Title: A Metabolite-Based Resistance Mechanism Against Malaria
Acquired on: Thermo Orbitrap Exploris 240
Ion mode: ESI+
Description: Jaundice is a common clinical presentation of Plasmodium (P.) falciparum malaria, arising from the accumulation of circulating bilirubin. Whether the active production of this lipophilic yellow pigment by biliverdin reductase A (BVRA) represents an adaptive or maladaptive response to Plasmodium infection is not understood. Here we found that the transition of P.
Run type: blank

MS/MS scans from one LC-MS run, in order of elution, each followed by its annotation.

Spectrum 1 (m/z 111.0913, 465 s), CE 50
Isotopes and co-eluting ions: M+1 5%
strong (>30%): 111.091 [C6H11N2+ (precursor)]
medium (5-30%): 70.065 [C4H8N+ (loss of C2H3N)]
weak (<5%): 42.034 [C2H4N+ (loss of C4H7N)] 64.972 103.135
What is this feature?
Ion formula C6H11N2+; adduct and structure open.

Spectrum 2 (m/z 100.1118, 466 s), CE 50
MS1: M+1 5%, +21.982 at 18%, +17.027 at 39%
strong (>30%): 100.112 [C6H14N+ (precursor)]
medium (5-30%): 55.054 [C4H7+ (loss of C2H7N)] 82.021 83.085 [C6H11+ (loss of NH3)] 93.033
Best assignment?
Ion formula C6H14N+; adduct and structure open.

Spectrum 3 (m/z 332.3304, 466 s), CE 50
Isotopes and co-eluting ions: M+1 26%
strong (>30%): 58.065 [C3H8N+] 91.054 [C7H7+] 332.331 [C23H42N+ (precursor)]
medium (5-30%): 240.268 [C16H34N+ (loss of C7H8)]
Identity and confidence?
Ion formula C23H42N+; adduct and structure open. Likely class: Benzene and substituted derivatives.

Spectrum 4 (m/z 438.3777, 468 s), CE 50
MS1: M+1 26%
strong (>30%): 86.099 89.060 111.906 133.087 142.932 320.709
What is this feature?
Unassigned.

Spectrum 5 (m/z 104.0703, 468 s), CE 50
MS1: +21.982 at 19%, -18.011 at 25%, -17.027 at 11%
strong (>30%): 40.905 58.065 [C3H8N+ (loss of CH2O2)] 104.071 [C4H10NO2+ (precursor)]
Annotation?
Ion formula C4H10NO2+; adduct and structure open.

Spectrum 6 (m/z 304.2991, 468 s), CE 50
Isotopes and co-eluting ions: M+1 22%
strong (>30%): 58.065 [C3H8N+] 91.054 [C7H7+] 304.300 [C21H38N+ (precursor)]
medium (5-30%): 212.237 [C14H30N+ (loss of C7H8)]
weak (<5%): 51.932 56.061
What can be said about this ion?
Ion formula C21H38N+; adduct and structure open. Likely class: Benzene and substituted derivatives.

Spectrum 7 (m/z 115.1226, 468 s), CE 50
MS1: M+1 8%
strong (>30%): 72.081 [C4H10N+ (loss of C2H5N)]
medium (5-30%): 44.049 [C2H6N+ (loss of C4H9N)] 55.054 [C4H7+ (loss of C2H8N2)] 87.092 [C4H11N2+ (loss of C2H4)] 98.096 [C6H12N+ (loss of NH3)] 115.123 [C6H15N2+ (precursor)]
weak (<5%): 52.077
What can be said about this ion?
Likely formula C6H14N2 ([M+H]+, ion C6H15N2+).
Candidates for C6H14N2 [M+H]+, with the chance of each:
2,4,5-trimethylimidazolidine, CC1NC(C)C(C)N1: 0.05
2-methyl-1,3-diazepane, CC1NCCCCN1: 0.04
N'-ethenylbutane-1,4-diamine, C=CNCCCCN: 0.04
2-(aziridin-1-yl)-2-methylpropan-1-amine, CC(C)(CN)N1CC1: 0.03
something else: 0.84

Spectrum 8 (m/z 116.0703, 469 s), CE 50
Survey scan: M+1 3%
strong (>30%): 70.065 [C4H8N+ pyrrolinium (proline/pyrrolidine immonium)] 72.081 [C4H10N+ (loss of CO2)]
medium (5-30%): 98.096 116.071 [C5H10NO2+ (precursor)]
Which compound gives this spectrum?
C5H9NO2, seen as [M+H]+; assigned to Proline, O=C(O)C1CCCN1. Likely class: Carboxylic acids and derivatives.
Candidates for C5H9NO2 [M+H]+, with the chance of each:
Proline, O=C(O)C1CCCN1: 0.95
something else: 0.05

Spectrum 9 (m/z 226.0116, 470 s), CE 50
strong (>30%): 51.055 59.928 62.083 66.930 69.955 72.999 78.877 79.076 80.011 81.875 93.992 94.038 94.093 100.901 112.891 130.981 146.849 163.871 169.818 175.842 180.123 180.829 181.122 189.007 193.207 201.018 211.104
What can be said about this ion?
No annotation.

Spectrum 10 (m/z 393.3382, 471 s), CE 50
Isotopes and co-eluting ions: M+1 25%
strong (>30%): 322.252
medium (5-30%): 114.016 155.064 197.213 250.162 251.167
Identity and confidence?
No confident match or formula.

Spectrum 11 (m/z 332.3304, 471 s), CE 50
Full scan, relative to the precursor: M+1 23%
strong (>30%): 58.065 [C3H8N+] 91.054 [C7H7+] 332.331 [C23H42N+ (precursor)]
medium (5-30%): 240.268 [C16H34N+ (loss of C7H8)]
Which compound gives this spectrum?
Ion formula C23H42N+; adduct and structure open. Likely class: Benzene and substituted derivatives.

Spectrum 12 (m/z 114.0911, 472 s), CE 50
strong (>30%): 44.049 [C2H6N+ (loss of C4H6O)] 72.081 [C4H10N+ (loss of C2H2O)] 114.091 [C6H12NO+ (precursor)]
medium (5-30%): 43.018 [C2H3O+ (loss of C4H9N)] 86.060 [C4H8NO+ (loss of C2H4)]
Which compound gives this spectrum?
Ion formula C6H12NO+; adduct and structure open.

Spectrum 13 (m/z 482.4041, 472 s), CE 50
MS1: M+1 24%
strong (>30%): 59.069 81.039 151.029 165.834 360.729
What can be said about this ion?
No annotation.

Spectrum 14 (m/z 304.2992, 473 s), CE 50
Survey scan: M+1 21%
strong (>30%): 58.065 [C3H8N+] 91.054 [C7H7+] 304.299 [C21H38N+ (precursor)]
medium (5-30%): 212.238 [C14H30N+ (loss of C7H8)]
weak (<5%): 262.847 281.315
What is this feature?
Ion formula C21H38N+; adduct and structure open. Likely class: Benzene and substituted derivatives.

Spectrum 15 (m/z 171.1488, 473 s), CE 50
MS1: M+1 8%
strong (>30%): 46.065 [C2H8N+] 55.054 [C4H7+] 72.045 [C3H6NO+ (loss of C6H13N)] 89.071 [C3H9N2O+ (loss of C6H10)] 171.150 [C9H19N2O+ (precursor)]
Best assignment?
C9H18N2O, seen as [M+H]+; assigned to 3-Cyclohexyl-1,1-dimethylurea, CN(C)C(=O)NC1CCCCC1. Likely class: Organic carbonic acids and derivatives.
Candidates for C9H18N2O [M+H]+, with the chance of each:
3-Cyclohexyl-1,1-dimethylurea, CN(C)C(=O)NC1CCCCC1: 0.92
something else: 0.08

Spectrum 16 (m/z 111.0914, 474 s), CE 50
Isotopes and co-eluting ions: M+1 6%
strong (>30%): 111.092 [C6H11N2+ (precursor)]
medium (5-30%): 70.065 [C4H8N+ (loss of C2H3N)]
weak (<5%): 43.054 [C3H7+ (loss of C3H4N2)] 50.964 76.033
Identity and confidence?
Ion formula C6H11N2+; adduct and structure open.

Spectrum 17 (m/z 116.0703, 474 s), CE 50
strong (>30%): 70.065 [C4H8N+ pyrrolinium (proline/pyrrolidine immonium)] 72.081 [C4H10N+ (loss of CO2)] 116.071 [C5H10NO2+ (precursor)]
Identity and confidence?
C5H9NO2, seen as [M+H]+; assigned to Proline, O=C(O)C1CCCN1. Likely class: Carboxylic acids and derivatives.
Candidates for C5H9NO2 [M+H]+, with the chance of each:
Proline, O=C(O)C1CCCN1: 0.96
something else: 0.04

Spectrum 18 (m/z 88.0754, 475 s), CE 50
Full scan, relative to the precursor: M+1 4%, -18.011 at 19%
strong (>30%): 43.018 [C2H3O+ (loss of C2H7N)] 70.065 [C4H8N+ (loss of H2O)] 88.076 [C4H10NO+ (precursor)]
medium (5-30%): 60.057 64.999 71.049 [C4H7O+ (loss of NH3)] 71.075
What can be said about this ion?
Likely formula C4H9NO ([M+H]+, ion C4H10NO+).
Candidates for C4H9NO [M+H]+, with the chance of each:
3-aminobutan-2-one, CC(=O)C(C)N: 0.23
4-iminobutan-2-ol, CC(O)CC=N: 0.03
something else: 0.74

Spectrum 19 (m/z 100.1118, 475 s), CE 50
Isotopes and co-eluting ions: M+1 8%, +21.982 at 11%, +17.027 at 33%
strong (>30%): 100.112 [C6H14N+ (precursor)]
medium (5-30%): 55.054 [C4H7+ (loss of C2H7N)] 80.966 83.086 [C6H11+ (loss of NH3)]
Which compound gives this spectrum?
Ion formula C6H14N+; adduct and structure open.

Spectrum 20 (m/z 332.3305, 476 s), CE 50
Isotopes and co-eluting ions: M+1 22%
strong (>30%): 58.065 [C3H8N+] 91.054 [C7H7+] 332.331 [C23H42N+ (precursor)]
medium (5-30%): 240.268 [C16H34N+ (loss of C7H8)]
Annotation?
Benzyl-dimethyl-tetradecylammonium, CCCCCCCCCCCCCC[N+](C)(C)Cc1ccccc1 or a close isomer (C23H42N, [M]+). Likely class: Benzene and substituted derivatives.
Candidates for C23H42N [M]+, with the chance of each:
Benzyl-dimethyl-tetradecylammonium, CCCCCCCCCCCCCC[N+](C)(C)Cc1ccccc1: 0.97
something else: 0.03

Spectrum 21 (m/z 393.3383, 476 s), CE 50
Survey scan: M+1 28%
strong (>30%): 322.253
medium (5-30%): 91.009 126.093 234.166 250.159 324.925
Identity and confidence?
No annotation.

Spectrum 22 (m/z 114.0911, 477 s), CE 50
strong (>30%): 44.049 [C2H6N+ (loss of C4H6O)] 72.081 [C4H10N+ (loss of C2H2O)] 114.091 [C6H12NO+ (precursor)]
medium (5-30%): 95.088
Identity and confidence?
Ion formula C6H12NO+; adduct and structure open.
Candidates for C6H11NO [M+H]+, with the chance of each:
1-(2,3-dimethylaziridin-1-yl)ethanone, CC(=O)N1C(C)C1C: 0.09
1-(2,2-dimethylaziridin-1-yl)ethanone, CC(=O)N1CC1(C)C: 0.05
N-acetylpyrrolidine, CC(=O)N1CCCC1: 0.05
something else: 0.81
